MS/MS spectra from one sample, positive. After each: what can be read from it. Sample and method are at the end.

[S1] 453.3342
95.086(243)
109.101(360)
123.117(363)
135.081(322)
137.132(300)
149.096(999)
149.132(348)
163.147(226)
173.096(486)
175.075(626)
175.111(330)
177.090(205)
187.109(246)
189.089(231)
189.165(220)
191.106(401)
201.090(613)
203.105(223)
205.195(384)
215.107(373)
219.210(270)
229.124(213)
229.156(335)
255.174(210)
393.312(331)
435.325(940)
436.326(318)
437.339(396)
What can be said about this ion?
C30H45O3+; most likely C30H44O3 as [M+H]+. No structure assigned. It comes off at 7.9 min.
Assigned peaks: m/z 435.325 C30H43O2+ | m/z 255.174 C18H23O+ | m/z 219.210 C16H27+ | m/z 215.107 C14H15O2+ | m/z 205.195 C15H25+ | m/z 201.090 C13H13O2+ | m/z 191.106 C12H15O2+ | m/z 177.090 C11H13O2+ | m/z 175.111 C12H15O+ | m/z 175.075 C11H11O2+ | m/z 173.096 C12H13O+ | m/z 163.147 C12H19+ | m/z 149.132 C11H17+ | m/z 149.096 C10H13O+ | m/z 137.132 C10H17+ | m/z 135.081 C9H11O+ | m/z 123.117 C9H15+ | m/z 109.101 C8H13+ | m/z 95.086 C7H11+

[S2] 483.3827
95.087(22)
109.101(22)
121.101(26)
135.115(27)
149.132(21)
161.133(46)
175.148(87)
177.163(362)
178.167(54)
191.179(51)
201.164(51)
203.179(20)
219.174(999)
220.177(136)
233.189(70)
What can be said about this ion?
The ion is C32H51O3+. It comes off at 8.6 min.
Assigned peaks: m/z 233.189 C16H25O+ | m/z 219.174 C15H23O+ | m/z 201.164 C15H21+ | m/z 191.179 C14H23+ | m/z 177.163 C13H21+ | m/z 175.148 C13H19+ | m/z 161.133 C12H17+

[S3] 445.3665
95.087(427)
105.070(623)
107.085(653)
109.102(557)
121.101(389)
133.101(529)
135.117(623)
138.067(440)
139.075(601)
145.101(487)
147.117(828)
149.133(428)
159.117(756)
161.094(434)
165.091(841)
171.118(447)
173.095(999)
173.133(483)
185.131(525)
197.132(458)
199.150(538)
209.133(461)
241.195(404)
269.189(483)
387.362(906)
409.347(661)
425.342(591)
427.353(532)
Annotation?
The ion is C29H49O3+. It comes off at 8.1 min.
Assigned peaks: m/z 409.347 C29H45O+ | m/z 387.362 C27H47O+ | m/z 241.195 C18H25+ | m/z 209.133 C16H17+ | m/z 197.132 C15H17+ | m/z 173.133 C13H17+ | m/z 173.095 C12H13O+ | m/z 171.118 C13H15+ | m/z 165.091 C10H13O2+ | m/z 159.117 C12H15+ | m/z 149.133 C11H17+ | m/z 139.075 C8H11O2+ | m/z 138.067 C8H10O2+• | m/z 109.102 C8H13+ | m/z 107.085 C8H11+ | m/z 105.070 C8H9+

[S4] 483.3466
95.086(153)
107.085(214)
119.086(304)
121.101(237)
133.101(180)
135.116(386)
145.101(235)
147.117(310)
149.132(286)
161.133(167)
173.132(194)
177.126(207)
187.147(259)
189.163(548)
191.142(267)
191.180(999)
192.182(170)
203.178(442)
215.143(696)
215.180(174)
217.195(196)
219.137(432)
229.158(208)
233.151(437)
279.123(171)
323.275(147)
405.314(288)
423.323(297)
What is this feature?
The ion is C31H47O4+. It comes off at 7.5 min.
Assigned peaks: m/z 405.314 C29H41O+ | m/z 323.275 C24H35+ | m/z 229.158 C16H21O+ | m/z 219.137 C14H19O2+ | m/z 217.195 C16H25+ | m/z 215.180 C16H23+ | m/z 215.143 C15H19O+ | m/z 203.178 C15H23+ | m/z 191.180 C14H23+ | m/z 191.142 C13H19O+ | m/z 189.163 C14H21+ | m/z 173.132 C13H17+ | m/z 161.133 C12H17+ | m/z 149.132 C11H17+ | m/z 119.086 C9H11+ | m/z 107.085 C8H11+ | m/z 95.086 C7H11+

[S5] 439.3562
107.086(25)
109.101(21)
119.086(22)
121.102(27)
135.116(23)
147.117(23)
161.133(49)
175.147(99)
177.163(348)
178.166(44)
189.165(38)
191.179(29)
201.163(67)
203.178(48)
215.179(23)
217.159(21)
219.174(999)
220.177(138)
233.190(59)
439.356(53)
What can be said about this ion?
The ion is C30H47O2+. Class: Prenol lipids. It comes off at 7.9 min.
Assigned peaks: m/z 439.356 C30H47O2+ (precursor) | m/z 233.190 C16H25O+ | m/z 219.174 C15H23O+ | m/z 203.178 C15H23+ | m/z 201.163 C15H21+ | m/z 177.163 C13H21+ | m/z 175.147 C13H19+ | m/z 161.133 C12H17+

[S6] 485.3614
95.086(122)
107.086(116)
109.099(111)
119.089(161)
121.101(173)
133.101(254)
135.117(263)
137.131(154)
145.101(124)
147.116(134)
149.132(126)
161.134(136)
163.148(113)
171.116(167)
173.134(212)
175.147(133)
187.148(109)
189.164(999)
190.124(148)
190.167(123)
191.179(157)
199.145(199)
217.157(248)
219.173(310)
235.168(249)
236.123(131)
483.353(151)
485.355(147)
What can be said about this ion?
The ion is C31H49O4+. Class: Prenol lipids. It comes off at 7.6 min.
Assigned peaks: m/z 235.168 C15H23O2+ | m/z 191.179 C14H23+ | m/z 189.164 C14H21+ | m/z 187.148 C14H19+ | m/z 175.147 C13H19+ | m/z 171.116 C13H15+ | m/z 163.148 C12H19+ | m/z 149.132 C11H17+ | m/z 107.086 C8H11+ | m/z 95.086 C7H11+

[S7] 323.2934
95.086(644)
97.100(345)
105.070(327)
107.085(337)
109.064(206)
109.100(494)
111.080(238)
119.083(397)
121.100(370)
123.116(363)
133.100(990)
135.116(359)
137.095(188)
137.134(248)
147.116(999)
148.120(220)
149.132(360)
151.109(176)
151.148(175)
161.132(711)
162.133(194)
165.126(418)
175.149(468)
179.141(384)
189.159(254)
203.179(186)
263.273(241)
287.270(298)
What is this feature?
The ion is C21H39O2+. It comes off at 6.7 min.
Assigned peaks: m/z 263.273 C19H35+ | m/z 175.149 C13H19+ | m/z 165.126 C11H17O+ | m/z 161.132 C12H17+ | m/z 151.148 C11H19+ | m/z 149.132 C11H17+ | m/z 137.095 C9H13O+ | m/z 123.116 C9H15+ | m/z 111.080 C7H11O+ | m/z 109.100 C8H13+ | m/z 109.064 C7H9O+ | m/z 107.085 C8H11+ | m/z 105.070 C8H9+ | m/z 95.086 C7H11+

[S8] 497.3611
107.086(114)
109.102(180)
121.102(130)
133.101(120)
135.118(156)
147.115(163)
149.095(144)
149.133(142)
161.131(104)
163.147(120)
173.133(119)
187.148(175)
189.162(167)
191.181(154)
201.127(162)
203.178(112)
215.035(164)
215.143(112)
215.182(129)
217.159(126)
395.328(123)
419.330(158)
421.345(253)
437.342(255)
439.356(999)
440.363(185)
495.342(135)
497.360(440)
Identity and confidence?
The ion is C32H49O4+. It comes off at 7.9 min.
Assigned peaks: m/z 497.360 C32H49O4+ (precursor) | m/z 440.363 C30H48O2+• | m/z 439.356 C30H47O2+ | m/z 437.342 C30H45O2+ | m/z 421.345 C30H45O+ | m/z 419.330 C30H43O+ | m/z 395.328 C28H43O+ | m/z 217.159 C15H21O+ | m/z 215.143 C15H19O+ | m/z 215.035 C12H7O4+ | m/z 201.127 C14H17O+ | m/z 187.148 C14H19+ | m/z 173.133 C13H17+ | m/z 163.147 C12H19+ | m/z 149.133 C11H17+ | m/z 149.095 C10H13O+ | m/z 109.102 C8H13+ | m/z 107.086 C8H11+

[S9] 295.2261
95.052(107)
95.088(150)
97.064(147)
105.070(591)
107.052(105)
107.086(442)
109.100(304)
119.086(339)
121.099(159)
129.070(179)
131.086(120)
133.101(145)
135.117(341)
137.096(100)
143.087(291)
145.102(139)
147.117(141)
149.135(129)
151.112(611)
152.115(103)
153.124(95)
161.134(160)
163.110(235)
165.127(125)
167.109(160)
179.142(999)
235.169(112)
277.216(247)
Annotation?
The ion is C18H31O3+. It comes off at 6.2 min.
Assigned peaks: m/z 277.216 C18H29O2+ | m/z 235.169 C15H23O2+ | m/z 179.142 C12H19O+ | m/z 165.127 C11H17O+ | m/z 151.112 C10H15O+ | m/z 137.096 C9H13O+ | m/z 131.086 C10H11+ | m/z 129.070 C10H9+ | m/z 119.086 C9H11+ | m/z 107.086 C8H11+ | m/z 105.070 C8H9+ | m/z 97.064 C6H9O+

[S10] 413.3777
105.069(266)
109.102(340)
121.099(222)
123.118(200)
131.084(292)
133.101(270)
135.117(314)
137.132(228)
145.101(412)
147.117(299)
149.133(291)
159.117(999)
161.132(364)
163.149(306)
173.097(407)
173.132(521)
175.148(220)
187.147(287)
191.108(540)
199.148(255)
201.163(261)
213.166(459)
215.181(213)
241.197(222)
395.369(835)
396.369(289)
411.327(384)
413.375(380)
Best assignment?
The ion is C29H49O+. Class: Steroids and steroid derivatives. It comes off at 8.0 min.
Assigned peaks: m/z 413.375 C29H49O+ (precursor) | m/z 395.369 C29H47+ | m/z 201.163 C15H21+ | m/z 199.148 C15H19+ | m/z 187.147 C14H19+ | m/z 175.148 C13H19+ | m/z 173.132 C13H17+ | m/z 173.097 C12H13O+ | m/z 161.132 C12H17+ | m/z 159.117 C12H15+ | m/z 137.132 C10H17+ | m/z 109.102 C8H13+ | m/z 105.069 C8H9+

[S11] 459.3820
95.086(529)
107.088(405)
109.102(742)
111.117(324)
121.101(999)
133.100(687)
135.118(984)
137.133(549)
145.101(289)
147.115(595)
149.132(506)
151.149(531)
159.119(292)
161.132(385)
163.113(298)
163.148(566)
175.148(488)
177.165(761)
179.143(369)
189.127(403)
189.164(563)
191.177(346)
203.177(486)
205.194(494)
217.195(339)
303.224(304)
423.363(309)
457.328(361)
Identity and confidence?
The ion is C30H51O3+. It comes off at 7.8 min.
Assigned peaks: m/z 423.363 C30H47O+ | m/z 217.195 C16H25+ | m/z 189.164 C14H21+ | m/z 189.127 C13H17O+ | m/z 179.143 C12H19O+ | m/z 175.148 C13H19+ | m/z 163.148 C12H19+ | m/z 161.132 C12H17+ | m/z 151.149 C11H19+ | m/z 149.132 C11H17+ | m/z 137.133 C10H17+ | m/z 111.117 C8H15+ | m/z 109.102 C8H13+ | m/z 95.086 C7H11+

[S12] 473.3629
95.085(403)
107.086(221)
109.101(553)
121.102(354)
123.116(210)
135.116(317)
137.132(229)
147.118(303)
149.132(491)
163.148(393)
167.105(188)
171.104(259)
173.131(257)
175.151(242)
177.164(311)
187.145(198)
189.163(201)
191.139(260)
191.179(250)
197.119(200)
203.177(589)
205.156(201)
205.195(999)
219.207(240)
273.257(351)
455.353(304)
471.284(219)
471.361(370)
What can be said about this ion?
The ion is C30H49O4+. Class: Prenol lipids. It comes off at 7.6 min.
Assigned peaks: m/z 455.353 C30H47O3+ | m/z 273.257 C20H33+ | m/z 205.195 C15H25+ | m/z 191.179 C14H23+ | m/z 189.163 C14H21+ | m/z 177.164 C13H21+ | m/z 163.148 C12H19+ | m/z 149.132 C11H17+ | m/z 137.132 C10H17+ | m/z 109.101 C8H13+ | m/z 107.086 C8H11+ | m/z 95.085 C7H11+

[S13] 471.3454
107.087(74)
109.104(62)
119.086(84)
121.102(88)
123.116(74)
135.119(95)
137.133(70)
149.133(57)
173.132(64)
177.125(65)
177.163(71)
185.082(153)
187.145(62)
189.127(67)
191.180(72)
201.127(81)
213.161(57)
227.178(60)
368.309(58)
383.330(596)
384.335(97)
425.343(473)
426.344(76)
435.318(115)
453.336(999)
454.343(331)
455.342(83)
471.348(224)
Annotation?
The ion is C30H47O4+. It comes off at 7.2 min.
Assigned peaks: m/z 471.348 C30H47O4+ (precursor) | m/z 454.343 C30H46O3+• | m/z 453.336 C30H45O3+ | m/z 425.343 C29H45O2+ | m/z 383.330 C27H43O+ | m/z 201.127 C14H17O+ | m/z 191.180 C14H23+ | m/z 189.127 C13H17O+ | m/z 177.163 C13H21+ | m/z 173.132 C13H17+ | m/z 149.133 C11H17+ | m/z 137.133 C10H17+ | m/z 123.116 C9H15+ | m/z 119.086 C9H11+

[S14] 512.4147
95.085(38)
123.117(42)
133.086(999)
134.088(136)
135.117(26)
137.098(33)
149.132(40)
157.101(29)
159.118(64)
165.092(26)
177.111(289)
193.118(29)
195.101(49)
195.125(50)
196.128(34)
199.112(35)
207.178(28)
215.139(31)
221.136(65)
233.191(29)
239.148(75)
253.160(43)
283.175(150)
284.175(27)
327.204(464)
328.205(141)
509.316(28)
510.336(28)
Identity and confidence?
C26H58NO8+; most likely C26H54O8 as [M+NH4]+. No structure assigned. Class: Organooxygen compounds. It comes off at 6.5 min.
Structure candidates for C26H54O8 [M+NH4]+, most likely first: Dodecylheptaglycol, CCCCCCCCCCCCOCCOCCOCCOCCOCCOCCOCCO (0.38) | CCCCCCCCCCC(C)OCCOCCOCCOCCOCCOCCOCCO (in silico) (0.04) | CCCCCCCC(CCCC)OCCOCCOCCOCCOCCOCCOCCO (0.04) | not listed (0.54)
Assigned peaks: m/z 283.175 C12H27O7+ | m/z 239.148 C10H23O6+ | m/z 195.101 C11H15O3+ | m/z 177.111 C8H17O4+ | m/z 123.117 C9H15+

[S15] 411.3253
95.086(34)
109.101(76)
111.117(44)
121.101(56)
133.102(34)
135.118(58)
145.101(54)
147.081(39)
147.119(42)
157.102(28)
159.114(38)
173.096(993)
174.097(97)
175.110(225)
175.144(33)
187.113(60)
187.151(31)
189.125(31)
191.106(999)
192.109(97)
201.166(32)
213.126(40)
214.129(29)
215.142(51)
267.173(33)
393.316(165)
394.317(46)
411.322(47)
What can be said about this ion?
The ion is C28H43O2+. Class: Steroids and steroid derivatives. It comes off at 7.8 min.
Assigned peaks: m/z 411.322 C28H43O2+ (precursor) | m/z 393.316 C28H41O+ | m/z 215.142 C15H19O+ | m/z 213.126 C15H17O+ | m/z 191.106 C12H15O2+ | m/z 173.096 C12H13O+ | m/z 111.117 C8H15+ | m/z 109.101 C8H13+

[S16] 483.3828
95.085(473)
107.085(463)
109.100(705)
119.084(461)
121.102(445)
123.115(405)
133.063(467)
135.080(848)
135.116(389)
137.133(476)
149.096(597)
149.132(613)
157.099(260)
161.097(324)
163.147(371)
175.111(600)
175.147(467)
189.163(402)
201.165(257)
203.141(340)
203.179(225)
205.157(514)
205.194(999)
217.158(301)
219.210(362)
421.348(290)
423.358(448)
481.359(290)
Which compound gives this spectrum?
C32H51O3+; most likely C32H50O3 as [M+H]+. No structure assigned. Class: Prenol lipids. It comes off at 8.1 min.
Assigned peaks: m/z 421.348 C30H45O+ | m/z 219.210 C16H27+ | m/z 217.158 C15H21O+ | m/z 205.194 C15H25+ | m/z 203.179 C15H23+ | m/z 201.165 C15H21+ | m/z 189.163 C14H21+ | m/z 175.147 C13H19+ | m/z 175.111 C12H15O+ | m/z 163.147 C12H19+ | m/z 161.097 C11H13O+ | m/z 149.132 C11H17+ | m/z 149.096 C10H13O+ | m/z 137.133 C10H17+ | m/z 135.080 C9H11O+ | m/z 109.100 C8H13+ | m/z 107.085 C8H11+ | m/z 95.085 C7H11+

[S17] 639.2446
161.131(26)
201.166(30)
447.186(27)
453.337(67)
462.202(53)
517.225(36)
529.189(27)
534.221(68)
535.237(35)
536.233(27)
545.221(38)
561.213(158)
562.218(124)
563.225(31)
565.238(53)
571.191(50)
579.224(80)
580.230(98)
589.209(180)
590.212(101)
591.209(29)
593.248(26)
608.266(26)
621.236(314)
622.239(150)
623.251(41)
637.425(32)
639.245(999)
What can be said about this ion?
C35H35N4O8+; most likely C35H34N4O8 as [M+H]+. No structure assigned. Class: Tetrapyrroles and derivatives. It comes off at 6.7 min.
Assigned peaks: m/z 639.245 C35H35N4O8+ (precursor) | m/z 621.236 C35H33N4O7+ | m/z 589.209 C34H29N4O6+ | m/z 579.224 C33H31N4O6+ | m/z 562.218 C30H32N3O8+ | m/z 561.213 C33H29N4O5+ | m/z 535.237 C34H33NO5+• | m/z 534.221 C29H32N3O7+ | m/z 529.189 C32H25N4O4+ | m/z 517.225 C32H29N4O3+ | m/z 462.202 C26H28N3O5+

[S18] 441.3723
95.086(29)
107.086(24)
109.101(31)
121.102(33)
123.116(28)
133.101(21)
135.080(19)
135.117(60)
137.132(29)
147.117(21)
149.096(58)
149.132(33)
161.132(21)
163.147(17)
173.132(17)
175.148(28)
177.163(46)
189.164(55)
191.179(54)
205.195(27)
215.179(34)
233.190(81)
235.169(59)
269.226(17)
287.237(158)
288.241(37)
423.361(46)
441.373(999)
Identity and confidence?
Formula C30H48O2, ion [M+H]+. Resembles 11-oxo-alpha-amyrin (CC1CCC2(C)CCC3(C)C(=CC(=O)C4C5(C)CCC(O)C(C)(C)C5CCC43C)C2C1C) but not peak for peak; possibly an isomer. (Prenol lipids). It comes off at 8.2 min.
Assigned peaks: m/z 441.373 C30H49O2+ (precursor) | m/z 423.361 C30H47O+ | m/z 287.237 C20H31O+ | m/z 269.226 C20H29+ | m/z 235.169 C15H23O2+ | m/z 233.190 C16H25O+ | m/z 215.179 C16H23+ | m/z 191.179 C14H23+ | m/z 189.164 C14H21+ | m/z 177.163 C13H21+ | m/z 175.148 C13H19+ | m/z 163.147 C12H19+ | m/z 161.132 C12H17+ | m/z 149.132 C11H17+ | m/z 149.096 C10H13O+ | m/z 137.132 C10H17+ | m/z 135.080 C9H11O+ | m/z 123.116 C9H15+ | m/z 109.101 C8H13+ | m/z 107.086 C8H11+ | m/z 95.086 C7H11+

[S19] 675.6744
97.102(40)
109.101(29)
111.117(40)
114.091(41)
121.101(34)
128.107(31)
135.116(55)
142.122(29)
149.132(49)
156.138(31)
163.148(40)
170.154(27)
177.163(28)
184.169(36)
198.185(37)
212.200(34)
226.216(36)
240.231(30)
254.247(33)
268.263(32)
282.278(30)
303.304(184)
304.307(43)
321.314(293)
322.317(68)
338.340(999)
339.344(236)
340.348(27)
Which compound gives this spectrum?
The ion is C44H87N2O2+. Class: Fatty Acyls. It comes off at 8.4 min.
Assigned peaks: m/z 338.340 C22H44NO+ | m/z 321.314 C22H41O+ | m/z 303.304 C22H39+ | m/z 149.132 C11H17+ | m/z 114.091 C6H12NO+

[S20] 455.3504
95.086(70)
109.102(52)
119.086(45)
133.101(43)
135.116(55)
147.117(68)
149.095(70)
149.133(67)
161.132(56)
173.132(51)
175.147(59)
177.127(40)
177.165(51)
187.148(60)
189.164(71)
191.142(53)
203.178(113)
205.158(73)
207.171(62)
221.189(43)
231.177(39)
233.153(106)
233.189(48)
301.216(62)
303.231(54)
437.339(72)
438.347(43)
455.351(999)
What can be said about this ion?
The ion is C30H47O3+. Class: Prenol lipids. It comes off at 6.6 min.
Assigned peaks: m/z 455.351 C30H47O3+ (precursor) | m/z 438.347 C30H46O2+• | m/z 437.339 C30H45O2+ | m/z 303.231 C20H31O2+ | m/z 301.216 C20H29O2+ | m/z 233.189 C16H25O+ | m/z 233.153 C15H21O2+ | m/z 221.189 C15H25O+ | m/z 205.158 C14H21O+ | m/z 203.178 C15H23+ | m/z 191.142 C13H19O+ | m/z 189.164 C14H21+ | m/z 187.148 C14H19+ | m/z 177.127 C12H17O+ | m/z 175.147 C13H19+ | m/z 173.132 C13H17+ | m/z 161.132 C12H17+ | m/z 149.133 C11H17+ | m/z 149.095 C10H13O+ | m/z 109.102 C8H13+ | m/z 95.086 C7H11+

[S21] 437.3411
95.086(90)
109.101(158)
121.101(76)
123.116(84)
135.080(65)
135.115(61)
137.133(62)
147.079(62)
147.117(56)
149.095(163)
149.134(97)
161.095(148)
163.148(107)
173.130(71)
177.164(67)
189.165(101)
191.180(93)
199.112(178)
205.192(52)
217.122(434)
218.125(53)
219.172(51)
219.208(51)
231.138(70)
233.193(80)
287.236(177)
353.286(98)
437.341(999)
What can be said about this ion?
The ion is C30H45O2+. It comes off at 8.1 min.
Assigned peaks: m/z 437.341 C30H45O2+ (precursor) | m/z 287.236 C20H31O+ | m/z 231.138 C15H19O2+ | m/z 217.122 C14H17O2+ | m/z 199.112 C14H15O+ | m/z 191.180 C14H23+ | m/z 177.164 C13H21+ | m/z 163.148 C12H19+ | m/z 161.095 C11H13O+ | m/z 149.095 C10H13O+ | m/z 137.133 C10H17+ | m/z 135.080 C9H11O+ | m/z 123.116 C9H15+ | m/z 109.101 C8H13+ | m/z 95.086 C7H11+

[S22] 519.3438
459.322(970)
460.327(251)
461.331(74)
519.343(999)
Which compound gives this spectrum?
The ion is C32H48NaO4+. Another ion of the same compound would help confirm this. It comes off at 8.0 min.
Assigned peaks: m/z 519.343 C32H48NaO4+ (precursor) | m/z 459.322 C30H44NaO2+

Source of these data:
Species: Atta texana
MS platform: maXis
Run details: material: fungus garden; method: C18 reversed phase LC, maXis Q-TOF, ESI positive; setting: fungus garden layer C; extract: dichloromethane-methanol (2:1)
Study: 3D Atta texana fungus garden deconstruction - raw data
